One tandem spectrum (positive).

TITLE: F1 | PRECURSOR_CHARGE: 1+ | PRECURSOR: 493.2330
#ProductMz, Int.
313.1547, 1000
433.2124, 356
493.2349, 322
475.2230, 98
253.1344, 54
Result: Ion formula probably C28H33N2O6+. Retention time: 260 s.
Fragment ions: 253.1344 C16H17N2O+; 313.1547 C18H21N2O3+; 433.2124 C26H29N2O4+ loss of C2H4O2; 475.2230 C28H31N2O5+ loss of H2O; 493.2349 precursor

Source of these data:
Organism or sample type: Homo sapiens
MS platform: Q Exactive
Sample metadata: method: C18 reverse phase, ESI positive, Q Exactive; extract: methanol-water (1:1); time: visit T1; clinical group: rheumatoid arthritis; material: feces; treatment: anti-inflammatory diet
Dataset: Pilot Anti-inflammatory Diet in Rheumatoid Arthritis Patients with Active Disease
